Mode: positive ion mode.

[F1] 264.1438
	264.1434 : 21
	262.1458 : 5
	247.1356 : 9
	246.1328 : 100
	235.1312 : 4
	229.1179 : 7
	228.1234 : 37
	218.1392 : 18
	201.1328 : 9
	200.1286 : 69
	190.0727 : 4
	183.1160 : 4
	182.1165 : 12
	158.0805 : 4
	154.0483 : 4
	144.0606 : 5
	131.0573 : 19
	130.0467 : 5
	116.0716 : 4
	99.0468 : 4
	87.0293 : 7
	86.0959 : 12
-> Ion C11H22NO6+, likely [M+H]+ of C11H21NO6; structure open. Class: Carboxylic acids and derivatives. Retention 0.5 min.
Candidates for C11H21NO6 [M+H]+, with the chance of each: CC(C)CC(NCC(=O)C(O)C(O)CO)C(=O)O (19%); CC(C)CC(NCC1(O)OCC(O)C1O)C(=O)O (in silico) (11%); CCC(C)C(NCC(=O)C(O)C(O)CO)C(=O)O (4%); something else (66%)
Annotated peaks: 86.0959 C5H12N+; 182.1165 C10H16NO2+ loss of CH6O4; 200.1286 C10H18NO3+ loss of CH2O2 + H2O; 218.1392 C10H20NO4+ loss of CH2O2; 228.1234 C11H18NO4+ loss of 2 H2O; 246.1328 C11H20NO5+ loss of H2O; 264.1434 C11H22NO6+ precursor

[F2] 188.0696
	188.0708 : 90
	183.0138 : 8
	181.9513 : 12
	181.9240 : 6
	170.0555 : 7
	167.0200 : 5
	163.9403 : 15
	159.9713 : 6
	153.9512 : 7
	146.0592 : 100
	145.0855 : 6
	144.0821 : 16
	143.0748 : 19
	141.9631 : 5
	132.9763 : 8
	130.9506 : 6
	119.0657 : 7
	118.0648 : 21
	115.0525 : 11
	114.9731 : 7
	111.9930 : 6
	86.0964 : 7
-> The ion is C11H10NO2+. Retention 1.6 min.
Annotated peaks: 118.0648 C8H8N+ loss of C3H2O2; 146.0592 C9H8NO+ loss of C2H2O; 188.0708 C11H10NO2+ precursor

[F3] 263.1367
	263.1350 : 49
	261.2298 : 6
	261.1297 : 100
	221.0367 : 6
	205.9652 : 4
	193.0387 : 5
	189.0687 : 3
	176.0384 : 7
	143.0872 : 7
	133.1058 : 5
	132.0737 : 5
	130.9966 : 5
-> No confident match or formula. Retention 1.8 min.

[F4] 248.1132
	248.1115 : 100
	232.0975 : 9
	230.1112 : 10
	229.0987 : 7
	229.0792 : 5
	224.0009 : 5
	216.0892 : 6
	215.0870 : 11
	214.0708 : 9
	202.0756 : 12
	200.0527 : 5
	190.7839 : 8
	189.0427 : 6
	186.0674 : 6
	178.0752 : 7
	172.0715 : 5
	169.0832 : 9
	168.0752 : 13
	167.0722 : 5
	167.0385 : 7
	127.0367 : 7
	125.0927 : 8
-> No annotation. Retention 1.9 min.

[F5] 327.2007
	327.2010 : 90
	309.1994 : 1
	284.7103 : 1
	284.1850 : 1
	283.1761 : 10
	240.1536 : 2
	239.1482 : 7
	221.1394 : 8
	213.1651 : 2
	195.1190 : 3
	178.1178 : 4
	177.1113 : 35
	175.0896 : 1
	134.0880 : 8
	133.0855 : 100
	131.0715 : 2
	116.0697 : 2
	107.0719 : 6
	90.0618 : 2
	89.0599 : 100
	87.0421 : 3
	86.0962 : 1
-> heptaethylene glycol, OCCOCCOCCOCCOCCOCCOCCO; C14H30O8, [M+H]+. No standard was run. Class: Organooxygen compounds. Retention 2.3 min.
Candidates for C14H30O8 [M+H]+, with the chance of each: heptaethylene glycol, OCCOCCOCCOCCOCCOCCOCCO (96%); something else (4%)
Annotated peaks: 89.0599 C4H9O2+ from *CCOCCO; 133.0855 C6H13O3+ from *CCOCCOCCO; 177.1113 C8H17O4+ from *CCOCCOCCOCCO; 239.1482 C10H23O6+ from *OCCOCCOCCOCCOCCO; 283.1761 C12H27O7+ loss of C2H4O; 327.2010 C14H31O8+ precursor

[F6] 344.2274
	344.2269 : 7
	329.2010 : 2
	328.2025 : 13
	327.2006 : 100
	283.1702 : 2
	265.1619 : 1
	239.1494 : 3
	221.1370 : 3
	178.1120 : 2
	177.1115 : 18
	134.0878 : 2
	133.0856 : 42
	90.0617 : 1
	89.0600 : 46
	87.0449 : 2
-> heptaethylene glycol, OCCOCCOCCOCCOCCOCCOCCO; C14H30O8, [M+NH4]+. No standard was run. Class: Organooxygen compounds. Retention 2.4 min.
Candidates for C14H30O8 [M+NH4]+, with the chance of each: heptaethylene glycol, OCCOCCOCCOCCOCCOCCOCCO (97%); something else (3%)
Annotated peaks: 89.0600 C4H9O2+ from *CCOCCO; 133.0856 C6H13O3+ from *CCOCCOCCO; 177.1115 C8H17O4+ from *CCOCCOCCOCCO; 327.2006 C14H31O8+ loss of NH3; 344.2269 C14H34NO8+ precursor

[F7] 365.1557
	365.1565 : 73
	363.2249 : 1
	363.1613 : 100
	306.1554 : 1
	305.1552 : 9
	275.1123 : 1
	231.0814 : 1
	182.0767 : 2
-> No confident match or formula. Retention 2.4 min.

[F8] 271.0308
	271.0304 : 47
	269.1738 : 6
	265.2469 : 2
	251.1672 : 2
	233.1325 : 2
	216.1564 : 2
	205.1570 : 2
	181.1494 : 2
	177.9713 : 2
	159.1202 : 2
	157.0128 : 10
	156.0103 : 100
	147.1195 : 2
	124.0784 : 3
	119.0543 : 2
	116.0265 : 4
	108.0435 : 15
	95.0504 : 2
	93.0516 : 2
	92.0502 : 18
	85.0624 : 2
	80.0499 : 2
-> sulfamethizole, Cc1nnc(NS(=O)(=O)c2ccc(N)cc2)s1; C9H10N4O2S2, [M+H]+. No standard was run. Class: Benzene and substituted derivatives. Retention 2.5 min.
Candidates for C9H10N4O2S2 [M+H]+, with the chance of each: sulfamethizole, Cc1nnc(NS(=O)(=O)c2ccc(N)cc2)s1 (90%); something else (10%)
Annotated peaks: 92.0502 C6H6N+ from *c1ccc(N)cc1; 108.0435 C6H6NO+; 156.0103 C6H6NO2S+ from *S(=O)(=O)c1ccc(N)cc1; 271.0304 C9H11N4O2S2+ precursor

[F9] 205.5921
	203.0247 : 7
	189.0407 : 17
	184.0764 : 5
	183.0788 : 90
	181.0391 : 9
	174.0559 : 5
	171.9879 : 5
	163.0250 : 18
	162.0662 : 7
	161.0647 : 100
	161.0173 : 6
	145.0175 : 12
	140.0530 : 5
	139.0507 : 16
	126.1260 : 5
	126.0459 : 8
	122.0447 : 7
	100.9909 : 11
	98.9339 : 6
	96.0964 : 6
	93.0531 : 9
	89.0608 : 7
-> Unknown. Retention 2.5 min.

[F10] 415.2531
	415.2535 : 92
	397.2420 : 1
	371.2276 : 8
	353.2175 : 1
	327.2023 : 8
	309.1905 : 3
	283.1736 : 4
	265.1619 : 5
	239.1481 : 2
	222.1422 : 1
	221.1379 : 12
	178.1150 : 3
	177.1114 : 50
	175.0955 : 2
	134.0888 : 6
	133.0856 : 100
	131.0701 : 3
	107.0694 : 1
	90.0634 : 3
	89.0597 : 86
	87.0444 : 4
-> Putatively Nonaethylene glycol (C18H38O10, [M+H]+): C(COCCOCCOCCOCCOCCO)OCCOCCOCCO No standard was run, so an isomer is possible. Class: Organooxygen compounds. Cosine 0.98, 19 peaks. Retention 2.6 min.
Annotated peaks: 87.0444 C4H7O2+; 89.0597 C4H9O2+ from *CCOCCO; 107.0694 C4H11O3+ from *OCCOCCO; 131.0701 C6H11O3+; 133.0856 C6H13O3+ from *CCOCCOCCO; 175.0955 C8H15O4+; 177.1114 C8H17O4+ from *CCOCCOCCOCCO; 221.1379 C10H21O5+ from *CCOCCOCCOCCOCCO; 239.1481 C10H23O6+ from *OCCOCCOCCOCCOCCO; 265.1619 C12H25O6+ from *CCOCCOCCOCCOCCOCCO; 283.1736 C12H27O7+ from *OCCOCCOCCOCCOCCOCCO; 309.1905 C14H29O7+ from *CCOCCOCCOCCOCCOCCOCCO; 327.2023 C14H31O8+ from *OCCOCCOCCOCCOCCOCCOCCO; 353.2175 C16H33O8+ from *CCOCCOCCOCCOCCOCCOCCOCCO; 371.2276 C16H35O9+ loss of C2H4O; 397.2420 C18H37O9+ loss of H2O; 415.2535 C18H39O10+ precursor

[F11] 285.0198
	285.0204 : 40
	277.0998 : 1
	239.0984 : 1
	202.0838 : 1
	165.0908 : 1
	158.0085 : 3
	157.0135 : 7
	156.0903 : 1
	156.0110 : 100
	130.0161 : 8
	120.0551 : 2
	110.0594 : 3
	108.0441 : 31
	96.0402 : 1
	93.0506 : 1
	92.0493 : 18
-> C10H9ClN4O2S, seen as [M+H]+. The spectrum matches Sulfachloropyridazine, c1cc(N)ccc1S(=O)(=O)Nc1ccc(Cl)nn1 (MSI level 2). The isomer Sulfaclozine (Nc1ccc(S(=O)(=O)Nc2cncc(Cl)n2)cc1) fits about as well. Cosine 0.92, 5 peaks. Retention 2.8 min.
Annotated peaks: 92.0493 C6H6N+; 108.0441 C6H6NO+; 110.0594 C6H8NO+; 130.0161 C4H5ClN3+; 156.0110 C6H6NO2S+; 285.0204 C10H10ClN4O2S+ precursor

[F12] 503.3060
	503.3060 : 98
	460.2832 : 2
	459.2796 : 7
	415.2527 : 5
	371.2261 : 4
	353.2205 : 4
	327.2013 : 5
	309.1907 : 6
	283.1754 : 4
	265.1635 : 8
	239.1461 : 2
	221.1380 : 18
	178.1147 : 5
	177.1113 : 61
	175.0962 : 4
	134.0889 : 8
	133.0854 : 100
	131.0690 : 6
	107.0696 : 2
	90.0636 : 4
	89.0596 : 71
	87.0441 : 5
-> [M+H]+ of undecaethylene glycol (C22H46O12); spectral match. OCCOCCOCCOCCOCCOCCOCCOCCOCCOCCOCCO Stereochemistry is not determined. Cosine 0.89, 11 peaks. Retention 2.8 min.
Annotated peaks: 87.0441 C4H7O2+; 89.0596 C4H9O2+ from *CCOCCO; 107.0696 C4H11O3+ from *OCCOCCO; 131.0690 C6H11O3+; 133.0854 C6H13O3+ from *CCOCCOCCO; 175.0962 C8H15O4+; 177.1113 C8H17O4+ from *CCOCCOCCOCCO; 221.1380 C10H21O5+ from *CCOCCOCCOCCOCCO; 265.1635 C12H25O6+ from *CCOCCOCCOCCOCCOCCO; 283.1754 C12H27O7+ from *OCCOCCOCCOCCOCCOCCO; 327.2013 C14H31O8+ from *OCCOCCOCCOCCOCCOCCOCCO; 503.3060 C22H47O12+ precursor

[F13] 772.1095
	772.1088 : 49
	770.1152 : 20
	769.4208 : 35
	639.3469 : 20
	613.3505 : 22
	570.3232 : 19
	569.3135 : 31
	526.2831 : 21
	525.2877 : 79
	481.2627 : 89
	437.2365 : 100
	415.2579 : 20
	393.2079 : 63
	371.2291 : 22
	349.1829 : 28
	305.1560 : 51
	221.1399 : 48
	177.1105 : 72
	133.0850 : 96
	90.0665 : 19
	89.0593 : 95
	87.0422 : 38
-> Unassigned. Retention 3.7 min.

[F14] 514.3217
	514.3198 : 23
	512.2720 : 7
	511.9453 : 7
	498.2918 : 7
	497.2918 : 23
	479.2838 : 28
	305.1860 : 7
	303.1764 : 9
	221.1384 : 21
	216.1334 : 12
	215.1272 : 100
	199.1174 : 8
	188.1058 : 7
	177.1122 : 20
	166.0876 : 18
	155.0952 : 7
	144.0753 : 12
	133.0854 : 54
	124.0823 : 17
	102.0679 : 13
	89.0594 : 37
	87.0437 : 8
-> Ion C23H48NO11+, likely [M+NH4]+ of C23H44O11; structure open. Retention 3.8 min.
Candidates for C23H44O11 [M+NH4]+, with the chance of each: O=C(O)CCCCCCCC(=O)OCCOCCOCCOCCOCCOCCOCCO (in silico) (20%); something else (80%)
Annotated peaks: 87.0437 C4H7O2+; 89.0594 C4H9O2+; 133.0854 C6H13O3+; 177.1122 C8H17O4+; 188.1058 C12H14NO+; 215.1272 C11H19O4+; 221.1384 C10H21O5+; 479.2838 C23H43O10+ loss of H2O + NH3; 497.2918 C23H45O11+ loss of NH3; 498.2918 C22H44NO11+ loss of CH4; 514.3198 C23H48NO11+ precursor

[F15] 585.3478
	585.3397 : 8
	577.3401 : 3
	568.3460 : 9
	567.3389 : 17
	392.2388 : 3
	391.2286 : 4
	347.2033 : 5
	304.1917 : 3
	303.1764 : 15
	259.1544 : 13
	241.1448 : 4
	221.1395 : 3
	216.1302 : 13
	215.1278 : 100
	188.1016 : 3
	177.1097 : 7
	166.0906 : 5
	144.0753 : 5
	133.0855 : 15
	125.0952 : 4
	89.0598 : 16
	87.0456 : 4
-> Ion C27H53O13+, likely [M+H]+ of C27H52O13; structure open. Retention 3.9 min.
Candidates for C27H52O13 [M+H]+, with the chance of each: O=C(O)CCCCCCCC(=O)OCCOCCOCCOCCOCCOCCOCCOCCOCCO (in silico) (17%); O=C(CCCCCCCC(=O)OCCOCCOCCOCCOCCO)OCCOCCOCCOCCO (in silico) (4%); something else (79%)
Annotated peaks: 89.0598 C4H9O2+; 125.0952 C8H13O+; 133.0855 C6H13O3+; 215.1278 C11H19O4+; 259.1544 C13H23O5+; 347.2033 C17H31O7+; 567.3389 C27H51O12+ loss of H2O; 585.3397 C27H53O13+ precursor

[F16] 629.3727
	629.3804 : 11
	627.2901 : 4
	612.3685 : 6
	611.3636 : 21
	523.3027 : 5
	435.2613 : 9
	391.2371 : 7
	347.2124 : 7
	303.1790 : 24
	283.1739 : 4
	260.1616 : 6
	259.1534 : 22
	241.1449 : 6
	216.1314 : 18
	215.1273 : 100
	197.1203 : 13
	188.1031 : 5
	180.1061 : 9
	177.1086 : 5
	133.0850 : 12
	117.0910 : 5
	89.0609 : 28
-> Ion C29H57O14+, likely [M+H]+ of C29H56O14; structure open. Retention 3.9 min.
Candidates for C29H56O14 [M+H]+, with the chance of each: O=C(O)CCCCCCCC(=O)OCCOCCOCCOCCOCCOCCOCCOCCOCCOCCO (in silico) (20%); something else (80%)
Annotated peaks: 117.0910 C6H13O2+; 133.0850 C6H13O3+; 215.1273 C11H19O4+; 259.1534 C13H23O5+; 303.1790 C15H27O6+; 611.3636 C29H55O13+ loss of H2O

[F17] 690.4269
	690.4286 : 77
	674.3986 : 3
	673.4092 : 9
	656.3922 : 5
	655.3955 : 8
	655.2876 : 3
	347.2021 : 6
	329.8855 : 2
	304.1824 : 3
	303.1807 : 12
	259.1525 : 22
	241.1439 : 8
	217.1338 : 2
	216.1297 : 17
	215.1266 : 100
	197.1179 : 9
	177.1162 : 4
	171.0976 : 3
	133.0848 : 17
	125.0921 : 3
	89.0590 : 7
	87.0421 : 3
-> Ion C31H64NO15+, likely [M+NH4]+ of C31H60O15; structure open. Retention 4.0 min.
Candidates for C31H60O15 [M+NH4]+, with the chance of each: O=C(O)CCCCCCCC(=O)OCCOCCOCCOCCOCCOCCOCCOCCOCCOCCOCCO (in silico) (19%); something else (81%)
Annotated peaks: 89.0590 C4H9O2+; 133.0848 C6H13O3+; 197.1179 C11H17O3+; 215.1266 C11H19O4+; 241.1439 C13H21O4+; 259.1525 C13H23O5+; 303.1807 C15H27O6+; 690.4286 C31H64NO15+ precursor

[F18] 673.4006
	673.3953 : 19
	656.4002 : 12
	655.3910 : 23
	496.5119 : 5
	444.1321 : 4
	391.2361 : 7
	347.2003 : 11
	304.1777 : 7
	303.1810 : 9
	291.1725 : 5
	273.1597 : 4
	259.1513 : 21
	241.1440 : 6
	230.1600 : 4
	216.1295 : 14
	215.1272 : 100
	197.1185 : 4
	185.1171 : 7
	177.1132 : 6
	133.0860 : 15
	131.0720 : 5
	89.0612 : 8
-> Ion C31H61O15+, likely [M+H]+ of C31H60O15; structure open. Retention 4.0 min.
Candidates for C31H60O15 [M+H]+, with the chance of each: O=C(O)CCCCCCCC(=O)OCCOCCOCCOCCOCCOCCOCCOCCOCCOCCOCCO (in silico) (22%); something else (78%)
Annotated peaks: 133.0860 C6H13O3+; 185.1171 C10H17O3+; 215.1272 C11H19O4+; 241.1440 C13H21O4+; 259.1513 C13H23O5+; 291.1725 C21H23O+; 303.1810 C15H27O6+; 347.2003 C24H27O2+; 655.3910 C31H59O14+ loss of H2O; 673.3953 C31H61O15+ precursor

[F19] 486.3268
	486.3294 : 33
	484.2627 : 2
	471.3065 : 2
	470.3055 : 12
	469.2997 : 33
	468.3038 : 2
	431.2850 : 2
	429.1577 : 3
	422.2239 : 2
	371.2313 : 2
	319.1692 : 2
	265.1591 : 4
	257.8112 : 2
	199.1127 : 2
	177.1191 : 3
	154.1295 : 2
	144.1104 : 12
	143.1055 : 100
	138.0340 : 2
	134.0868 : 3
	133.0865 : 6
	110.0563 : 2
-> Ion C22H48NO10+, likely [M+NH4]+ of C22H44O10; structure open. Retention 4.3 min.
Candidates for C22H44O10 [M+NH4]+, with the chance of each: CCCCCC(=O)OCCOCCOCCOCCOCCOCCOCCOCCO (45%); something else (55%)
Annotated peaks: 133.0865 C6H13O3+; 143.1055 C8H15O2+; 469.2997 C22H45O10+ loss of NH3; 486.3294 C22H48NO10+ precursor

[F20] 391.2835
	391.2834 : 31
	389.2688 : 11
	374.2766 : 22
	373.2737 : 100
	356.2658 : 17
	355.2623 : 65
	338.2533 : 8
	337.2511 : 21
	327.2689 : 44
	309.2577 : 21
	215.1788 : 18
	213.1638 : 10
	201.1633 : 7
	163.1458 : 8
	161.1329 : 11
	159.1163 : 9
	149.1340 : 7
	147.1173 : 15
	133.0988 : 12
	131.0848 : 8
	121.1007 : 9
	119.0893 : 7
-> Level 3: C24H38O4 | [M+H]+ | 12-Ketolithocholic acid or isomer | C1C(O)CCC2(C)C1CCC1C2CC(=O)C2(C)C(C(C)CCC(=O)O)CCC12. Retention 4.9 min.
Annotated peaks: 121.1007 C9H13+; 131.0848 C10H11+; 147.1173 C11H15+; 159.1163 C12H15+; 161.1329 C12H17+; 201.1633 C15H21+; 213.1638 C16H21+; 215.1788 C16H23+; 309.2577 C23H33+ loss of CH6O4; 327.2689 C23H35O+ loss of CH2O2 + H2O; 337.2511 C24H33O+ loss of 3 H2O; 355.2623 C24H35O2+ loss of 2 H2O; 373.2737 C24H37O3+ loss of H2O; 391.2834 C24H39O4+ precursor

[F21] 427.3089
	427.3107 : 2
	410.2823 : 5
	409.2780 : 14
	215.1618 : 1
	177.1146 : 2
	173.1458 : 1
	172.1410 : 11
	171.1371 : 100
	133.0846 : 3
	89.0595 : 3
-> Unassigned. Retention 4.9 min.

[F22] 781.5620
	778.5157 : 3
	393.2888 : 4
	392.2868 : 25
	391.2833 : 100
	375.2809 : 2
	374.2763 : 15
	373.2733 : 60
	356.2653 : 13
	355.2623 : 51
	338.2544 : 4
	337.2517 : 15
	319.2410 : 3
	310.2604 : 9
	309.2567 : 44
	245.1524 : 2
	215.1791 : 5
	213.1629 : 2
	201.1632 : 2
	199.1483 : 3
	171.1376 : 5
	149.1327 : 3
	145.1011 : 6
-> The ion is C48H77O8+. Retention 5.1 min.
Annotated peaks: 145.1011 C11H13+; 171.1376 C10H19O2+; 215.1791 C16H23+; 309.2567 C23H33+; 337.2517 C24H33O+; 355.2623 C24H35O2+; 373.2733 C24H37O3+; 391.2833 C24H39O4+

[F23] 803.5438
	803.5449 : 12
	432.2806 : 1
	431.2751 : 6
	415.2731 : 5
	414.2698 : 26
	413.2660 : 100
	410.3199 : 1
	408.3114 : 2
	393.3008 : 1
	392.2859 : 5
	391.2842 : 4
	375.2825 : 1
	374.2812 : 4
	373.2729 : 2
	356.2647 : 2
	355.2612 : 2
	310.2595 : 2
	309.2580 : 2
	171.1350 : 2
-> The ion is C48H76NaO8+. Class: Steroids and steroid derivatives. Retention 5.1 min.
Annotated peaks: 391.2842 C24H39O4+; 803.5449 C48H76NaO8+ precursor

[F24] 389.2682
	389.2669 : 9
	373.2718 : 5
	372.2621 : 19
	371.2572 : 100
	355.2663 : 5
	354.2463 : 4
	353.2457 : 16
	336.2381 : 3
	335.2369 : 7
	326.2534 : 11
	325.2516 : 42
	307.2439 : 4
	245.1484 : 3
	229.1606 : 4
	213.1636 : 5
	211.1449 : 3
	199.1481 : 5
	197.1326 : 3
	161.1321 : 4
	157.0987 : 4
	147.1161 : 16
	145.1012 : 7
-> The ion is C24H37O4+. Class: Steroids and steroid derivatives. Retention 5.1 min.
Annotated peaks: 145.1012 C11H13+; 147.1161 C11H15+; 199.1481 C15H19+; 213.1636 C16H21+; 325.2516 C23H33O+ loss of CH2O2 + H2O; 335.2369 C24H31O+ loss of 3 H2O; 353.2457 C24H33O2+ loss of 2 H2O; 371.2572 C24H35O3+ loss of H2O; 389.2669 C24H37O4+ precursor

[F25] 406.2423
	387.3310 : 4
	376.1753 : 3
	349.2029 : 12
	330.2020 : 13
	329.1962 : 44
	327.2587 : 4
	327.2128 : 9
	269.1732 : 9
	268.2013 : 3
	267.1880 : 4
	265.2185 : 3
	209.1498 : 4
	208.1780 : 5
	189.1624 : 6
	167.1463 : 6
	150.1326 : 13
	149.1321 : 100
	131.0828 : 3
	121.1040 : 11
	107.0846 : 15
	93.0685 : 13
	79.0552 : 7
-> Ion C19H36NO8+, likely [M+NH4]+ of C19H32O8; structure open. Class: Carboxylic acids and derivatives. Retention 5.2 min.
Annotated peaks: 93.0685 C7H9+; 107.0846 C8H11+; 149.1321 C11H17+; 189.1624 C14H21+; 269.1732 C15H25O4+; 329.1962 C17H29O6+ loss of C2H7NO2

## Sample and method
Sample origin: Homo sapiens
Mass spectrometer: maXis
Study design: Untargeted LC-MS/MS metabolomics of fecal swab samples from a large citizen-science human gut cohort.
Clinical group: healthy
Extract: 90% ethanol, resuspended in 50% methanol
Material: feces
Title: AmericanGut3K dataset
MassIVE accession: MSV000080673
